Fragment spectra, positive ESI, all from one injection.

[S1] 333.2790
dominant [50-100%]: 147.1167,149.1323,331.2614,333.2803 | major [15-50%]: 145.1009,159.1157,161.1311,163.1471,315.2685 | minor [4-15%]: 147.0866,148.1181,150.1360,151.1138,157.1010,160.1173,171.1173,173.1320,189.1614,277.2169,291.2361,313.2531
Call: The ion is C22H37O2+. Estimated probability 0.99. Elutes at 4.2 min.
Assigned peaks: m/z 333.2803 C22H37O2+ (precursor); m/z 315.2685 C22H35O+ loss of H2O; m/z 173.1320 C13H17+; m/z 171.1173 C13H15+; m/z 157.1010 C12H13+

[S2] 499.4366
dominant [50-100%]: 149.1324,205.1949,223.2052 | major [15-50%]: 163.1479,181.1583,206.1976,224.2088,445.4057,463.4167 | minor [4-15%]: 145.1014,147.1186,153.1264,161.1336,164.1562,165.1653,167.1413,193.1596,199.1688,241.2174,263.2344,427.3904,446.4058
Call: Likely formula C30H58O5 ([M+H]+, ion C30H59O5+). Estimated probability 0.96. Elutes at 5.6 min.
Assigned peaks: m/z 223.2052 C15H27O+; m/z 205.1949 C15H25+; m/z 199.1688 C12H23O2+; m/z 181.1583 C12H21O+; m/z 153.1264 C10H17O+
Structure candidates for C30H58O5 [M+H]+, most likely first: 15-(15-hydroxypentadecanoyloxy)pentadecanoic acid, O=C(O)CCCCCCCCCCCCCCOC(=O)CCCCCCCCCCCCCCO 0.42; something else 0.58

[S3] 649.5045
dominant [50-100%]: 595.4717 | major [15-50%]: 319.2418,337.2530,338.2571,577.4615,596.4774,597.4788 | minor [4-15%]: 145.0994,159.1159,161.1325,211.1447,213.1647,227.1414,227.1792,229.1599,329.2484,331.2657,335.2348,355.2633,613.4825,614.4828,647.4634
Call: Likely formula C39H68O7 ([M+H]+, ion C39H69O7+). Likely class: Steroids and steroid derivatives. Estimated probability 0.94. Elutes at 4.7 min.
Assigned peaks: m/z 613.4825 C39H65O5+ loss of 2 H2O; m/z 595.4717 C39H63O4+ loss of 3 H2O; m/z 577.4615 C39H61O3+ loss of H8O4; m/z 355.2633 C24H35O2+; m/z 337.2530 C24H33O+; m/z 319.2418 C24H31+; m/z 227.1792 C17H23+
Structure candidates for C39H68O7 [M+H]+, most likely first: CC(CCC(=O)OCCCCCCCCCCCCCCC(=O)O)C1CCC2C3C(O)CC4CC(O)CCC4(C)C3CC(O)C12C (in silico) 0.11; CC(CCC(=O)O)C1CCC2C3C(O)CC4CC(O)CC(CCCCCCCCCCCCCCC(=O)O)C4(C)C3CC(O)C12C (in silico) 0.05; something else 0.84

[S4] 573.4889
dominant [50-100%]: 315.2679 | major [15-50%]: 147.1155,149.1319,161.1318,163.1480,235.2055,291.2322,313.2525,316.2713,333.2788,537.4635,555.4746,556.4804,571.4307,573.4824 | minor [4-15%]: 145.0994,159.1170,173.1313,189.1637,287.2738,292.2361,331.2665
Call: The ion is C37H65O4+. Likely class: Fatty Acyls. Estimated probability 0.99. Elutes at 6.4 min.
Assigned peaks: m/z 573.4824 C37H65O4+ (precursor); m/z 333.2788 C22H37O2+; m/z 315.2679 C22H35O+; m/z 313.2525 C22H33O+; m/z 291.2322 C19H31O2+; m/z 287.2738 C21H35+; m/z 235.2055 C16H27O+; m/z 189.1637 C14H21+; m/z 173.1313 C13H17+

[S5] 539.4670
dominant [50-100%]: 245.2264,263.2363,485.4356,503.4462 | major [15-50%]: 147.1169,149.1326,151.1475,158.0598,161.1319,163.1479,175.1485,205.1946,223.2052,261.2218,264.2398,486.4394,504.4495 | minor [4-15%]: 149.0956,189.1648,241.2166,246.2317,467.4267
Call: C33H63O5+ fits the precursor and fragments; [M+H]+ of C33H62O5. Structure not assigned. Elutes at 6.0 min.
Assigned peaks: m/z 503.4462 C33H59O3+ loss of 2 H2O; m/z 485.4356 C33H57O2+ loss of 3 H2O; m/z 263.2363 C18H31O+; m/z 261.2218 C18H29O+; m/z 245.2264 C18H29+; m/z 241.2166 C15H29O2+; m/z 223.2052 C15H27O+; m/z 205.1946 C15H25+; m/z 175.1485 C13H19+; m/z 151.1475 C11H19+; m/z 149.0956 C10H13O+

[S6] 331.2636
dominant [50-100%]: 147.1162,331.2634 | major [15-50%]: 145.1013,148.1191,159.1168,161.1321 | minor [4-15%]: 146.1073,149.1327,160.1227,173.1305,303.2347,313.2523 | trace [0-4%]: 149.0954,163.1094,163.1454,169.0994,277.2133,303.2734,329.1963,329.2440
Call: The ion is C22H35O2+. Estimated probability 0.99. Elutes at 4.5 min.
Assigned peaks: m/z 331.2634 C22H35O2+ (precursor); m/z 313.2523 C22H33O+ loss of H2O

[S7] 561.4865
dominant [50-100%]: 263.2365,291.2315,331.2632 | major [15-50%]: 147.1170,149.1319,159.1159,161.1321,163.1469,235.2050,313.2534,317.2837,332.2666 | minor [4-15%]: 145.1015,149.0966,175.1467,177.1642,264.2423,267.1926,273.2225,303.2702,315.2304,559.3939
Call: Lipid *OC(CCCCCCCCCCCC)C(=O)O with * = one 22:3 acyl chain (C36H64O4, [M+H]+), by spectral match. Elutes at 6.4 min.
Assigned peaks: m/z 331.2632 C22H35O2+; m/z 317.2837 C22H37O+; m/z 291.2315 C19H31O2+; m/z 263.2365 C18H31O+; m/z 235.2050 C16H27O+; m/z 177.1642 C13H21+; m/z 149.0966 C10H13O+

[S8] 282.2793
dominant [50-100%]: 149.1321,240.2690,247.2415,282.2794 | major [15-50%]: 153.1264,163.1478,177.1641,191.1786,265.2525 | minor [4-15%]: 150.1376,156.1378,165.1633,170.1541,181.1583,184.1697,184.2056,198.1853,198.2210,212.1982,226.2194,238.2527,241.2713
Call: Likely formula C18H35NO ([M+H]+, ion C18H36NO+). Estimated probability 0.92. Elutes at 4.3 min.
Assigned peaks: m/z 282.2794 C18H36NO+ (precursor); m/z 265.2525 C18H33O+ loss of NH3; m/z 247.2415 C18H31+ loss of H2O + NH3; m/z 240.2690 C16H34N+ loss of C2H2O; m/z 238.2527 C16H32N+ loss of C2H4O; m/z 198.2210 C13H28N+ loss of C5H8O; m/z 198.1853 C12H24NO+ loss of C6H12; m/z 184.2056 C12H26N+ loss of C6H10O; m/z 184.1697 C11H22NO+ loss of C7H14; m/z 181.1583 C12H21O+; m/z 170.1541 C10H20NO+; m/z 165.1633 C12H21+; m/z 156.1378 C9H18NO+; m/z 153.1264 C10H17O+

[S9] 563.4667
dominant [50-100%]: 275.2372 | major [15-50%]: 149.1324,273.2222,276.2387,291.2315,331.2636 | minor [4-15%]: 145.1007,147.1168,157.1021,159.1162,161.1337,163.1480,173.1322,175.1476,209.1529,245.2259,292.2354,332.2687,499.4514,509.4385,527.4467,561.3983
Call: Ion formula probably C35H63O5+. Estimated probability 0.67. Elutes at 6.4 min.
Assigned peaks: m/z 527.4467 C35H59O3+ loss of 2 H2O; m/z 499.4514 C34H59O2+ loss of CH2O2 + H2O; m/z 331.2636 C22H35O2+; m/z 291.2315 C19H31O2+; m/z 275.2372 C19H31O+; m/z 245.2259 C18H29+; m/z 209.1529 C13H21O2+; m/z 175.1476 C13H19+; m/z 173.1322 C13H17+

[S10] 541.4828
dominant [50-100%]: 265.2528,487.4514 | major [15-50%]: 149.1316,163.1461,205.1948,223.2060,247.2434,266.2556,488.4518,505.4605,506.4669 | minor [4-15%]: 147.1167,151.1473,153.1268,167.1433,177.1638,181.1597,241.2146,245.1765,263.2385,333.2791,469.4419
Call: Likely formula C33H64O5 ([M+H]+, ion C33H65O5+). Estimated probability 0.98. Elutes at 6.3 min.
Assigned peaks: m/z 505.4605 C33H61O3+ loss of 2 H2O; m/z 487.4514 C33H59O2+ loss of 3 H2O; m/z 265.2528 C18H33O+; m/z 223.2060 C15H27O+; m/z 205.1948 C15H25+; m/z 177.1638 C13H21+; m/z 167.1433 C11H19O+; m/z 153.1268 C10H17O+; m/z 151.1473 C11H19+

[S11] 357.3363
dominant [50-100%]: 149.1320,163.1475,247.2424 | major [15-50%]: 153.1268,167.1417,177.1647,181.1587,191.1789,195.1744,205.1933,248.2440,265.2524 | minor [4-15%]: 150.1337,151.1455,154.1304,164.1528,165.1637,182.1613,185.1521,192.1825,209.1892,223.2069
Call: Likely formula C22H44O3 ([M+H]+, ion C22H45O3+). Likely class: Fatty Acyls. Estimated probability 0.99. Elutes at 5.4 min.
Assigned peaks: m/z 195.1744 C13H23O+; m/z 191.1789 C14H23+; m/z 181.1587 C12H21O+; m/z 165.1637 C12H21+; m/z 153.1268 C10H17O+

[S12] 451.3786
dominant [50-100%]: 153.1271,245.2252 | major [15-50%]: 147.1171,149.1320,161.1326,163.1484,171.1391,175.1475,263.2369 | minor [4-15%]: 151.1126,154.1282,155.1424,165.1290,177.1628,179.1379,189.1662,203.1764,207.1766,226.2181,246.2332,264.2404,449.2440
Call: Lipid FA 18:2 ester of 3-hydroxydecanoic acid (C28H50O4, [M+H]+); chains and positions are not fixed. Estimated probability 0.92. Elutes at 5.1 min.
Assigned peaks: m/z 263.2369 C18H31O+; m/z 245.2252 C18H29+; m/z 177.1628 C13H21+; m/z 175.1475 C13H19+; m/z 155.1424 C10H19O+; m/z 153.1271 C10H17O+

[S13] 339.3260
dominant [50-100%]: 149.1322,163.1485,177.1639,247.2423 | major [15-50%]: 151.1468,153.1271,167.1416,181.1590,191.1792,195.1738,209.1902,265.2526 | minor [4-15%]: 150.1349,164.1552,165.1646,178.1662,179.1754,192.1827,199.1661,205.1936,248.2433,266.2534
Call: Likely formula C22H42O2 ([M+H]+, ion C22H43O2+). Likely class: Fatty Acyls. Estimated probability 0.97. Elutes at 5.4 min.
Assigned peaks: m/z 265.2526 C18H33O+ loss of C4H10O; m/z 209.1902 C14H25O+; m/z 195.1738 C13H23O+; m/z 181.1590 C12H21O+; m/z 177.1639 C13H21+; m/z 165.1646 C12H21+; m/z 153.1271 C10H17O+

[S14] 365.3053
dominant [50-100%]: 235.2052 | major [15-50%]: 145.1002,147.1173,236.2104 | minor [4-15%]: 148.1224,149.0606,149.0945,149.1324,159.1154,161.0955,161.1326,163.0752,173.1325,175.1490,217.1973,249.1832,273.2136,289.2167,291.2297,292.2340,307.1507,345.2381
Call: The ion is C23H41O3+. Estimated probability 0.95. Elutes at 5.3 min.
Assigned peaks: m/z 235.2052 C16H27O+; m/z 173.1325 C13H17+; m/z 163.0752 C10H11O2+; m/z 161.0955 C11H13O+
Structure candidates for C23H40O3 [M+H]+, most likely first: [(4S)-4-[2-(3-oxocyclopentyl)ethenyl]nonan-4-yl] heptanoate, CCCCCCC(=O)OC(C=CC1CCC(=O)C1)(CCC)CCCCC 0.13; something else 0.87

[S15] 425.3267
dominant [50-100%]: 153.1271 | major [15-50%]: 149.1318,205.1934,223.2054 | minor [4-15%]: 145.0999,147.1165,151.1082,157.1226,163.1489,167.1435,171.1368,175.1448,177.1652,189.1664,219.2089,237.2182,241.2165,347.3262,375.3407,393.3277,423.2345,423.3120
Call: The ion is C25H45O5+. Estimated probability 0.97. Elutes at 4.6 min.
Assigned peaks: m/z 241.2165 C15H29O2+; m/z 223.2054 C15H27O+; m/z 171.1368 C10H19O2+; m/z 167.1435 C11H19O+; m/z 157.1226 C9H17O2+; m/z 153.1271 C10H17O+

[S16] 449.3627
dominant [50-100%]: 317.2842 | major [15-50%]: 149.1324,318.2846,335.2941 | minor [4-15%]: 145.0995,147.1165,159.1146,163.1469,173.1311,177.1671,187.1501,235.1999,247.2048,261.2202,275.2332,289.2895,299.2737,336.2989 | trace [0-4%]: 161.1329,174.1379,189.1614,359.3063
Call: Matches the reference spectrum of *OC(CCC)CC(=O)O with * = one 22:3 acyl chain: C28H48O4, ion [M+H]+. Elutes at 5.9 min.
Assigned peaks: m/z 335.2941 C22H39O2+; m/z 317.2842 C22H37O+; m/z 299.2737 C22H35+; m/z 289.2895 C21H37+; m/z 261.2202 C18H29O+; m/z 247.2048 C17H27O+

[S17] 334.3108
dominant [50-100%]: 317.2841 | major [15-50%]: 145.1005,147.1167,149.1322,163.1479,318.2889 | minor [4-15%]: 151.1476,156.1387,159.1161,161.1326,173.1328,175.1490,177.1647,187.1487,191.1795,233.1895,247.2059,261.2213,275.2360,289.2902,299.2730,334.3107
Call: The ion is C22H40NO+. Estimated probability 0.95. Elutes at 4.8 min.
Assigned peaks: m/z 334.3107 C22H40NO+ (precursor); m/z 317.2841 C22H37O+ loss of NH3; m/z 299.2730 C22H35+ loss of H2O + NH3; m/z 275.2360 C19H31O+ loss of C3H9N; m/z 261.2213 C18H29O+ loss of C4H11N; m/z 247.2059 C17H27O+ loss of C5H13N; m/z 233.1895 C16H25O+; m/z 191.1795 C14H23+; m/z 173.1328 C13H17+; m/z 156.1387 C9H18NO+; m/z 151.1476 C11H19+

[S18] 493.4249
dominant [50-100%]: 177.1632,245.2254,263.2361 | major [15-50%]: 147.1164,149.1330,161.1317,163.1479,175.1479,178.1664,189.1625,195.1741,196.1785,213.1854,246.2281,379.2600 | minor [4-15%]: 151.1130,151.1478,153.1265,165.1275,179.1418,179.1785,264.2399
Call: Level 3: C31H56O4 | [M+H]+ | *OC(CCCCCC)CC(=O)O with * = one 22:2 acyl chain or isomer. Elutes at 5.9 min.
Assigned peaks: m/z 263.2361 C18H31O+; m/z 245.2254 C18H29+; m/z 213.1854 C13H25O2+; m/z 195.1741 C13H23O+; m/z 179.1785 C13H23+; m/z 177.1632 C13H21+; m/z 175.1479 C13H19+; m/z 165.1275 C11H17O+; m/z 153.1265 C10H17O+; m/z 151.1478 C11H19+

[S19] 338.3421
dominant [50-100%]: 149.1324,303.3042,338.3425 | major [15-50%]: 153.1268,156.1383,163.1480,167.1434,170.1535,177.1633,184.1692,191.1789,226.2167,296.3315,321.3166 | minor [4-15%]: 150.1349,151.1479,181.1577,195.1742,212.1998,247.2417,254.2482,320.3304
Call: Likely formula C22H43NO ([M+H]+, ion C22H44NO+). Estimated probability 0.99. Elutes at 5.8 min.
Assigned peaks: m/z 338.3425 C22H44NO+ (precursor); m/z 320.3304 C22H42N+ loss of H2O; m/z 303.3042 C22H39+ loss of H2O + NH3; m/z 296.3315 C20H42N+ loss of C2H2O; m/z 254.2482 C16H32NO+ loss of C6H12; m/z 226.2167 C14H28NO+; m/z 212.1998 C13H26NO+; m/z 195.1742 C13H23O+; m/z 184.1692 C11H22NO+; m/z 181.1577 C12H21O+; m/z 177.1633 C13H21+; m/z 170.1535 C10H20NO+; m/z 167.1434 C11H19O+; m/z 156.1383 C9H18NO+; m/z 153.1268 C10H17O+; m/z 151.1479 C11H19+

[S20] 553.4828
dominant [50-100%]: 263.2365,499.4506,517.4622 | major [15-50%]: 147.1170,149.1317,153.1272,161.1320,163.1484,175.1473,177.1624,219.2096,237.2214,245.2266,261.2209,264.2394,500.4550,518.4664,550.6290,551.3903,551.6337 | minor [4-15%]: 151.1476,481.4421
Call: Likely formula C34H64O5 ([M+H]+, ion C34H65O5+). Estimated probability 0.90. Elutes at 6.2 min.
Assigned peaks: m/z 517.4622 C34H61O3+ loss of 2 H2O; m/z 499.4506 C34H59O2+ loss of 3 H2O; m/z 263.2365 C18H31O+; m/z 261.2209 C18H29O+; m/z 245.2266 C18H29+; m/z 237.2214 C16H29O+; m/z 219.2096 C16H27+; m/z 175.1473 C13H19+; m/z 153.1272 C10H17O+; m/z 151.1476 C11H19+

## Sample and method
Mass spectrometer: maXis
Preparation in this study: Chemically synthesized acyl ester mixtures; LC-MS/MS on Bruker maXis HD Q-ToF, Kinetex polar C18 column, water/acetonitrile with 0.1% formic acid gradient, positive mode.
Method: LC-MS/MS, maXis Q-ToF, positive mode
Material: synthetic acyl ester mixture with fatty acid C22:3
Run type: standard
Title: Synthetic mixtures of acyl esters
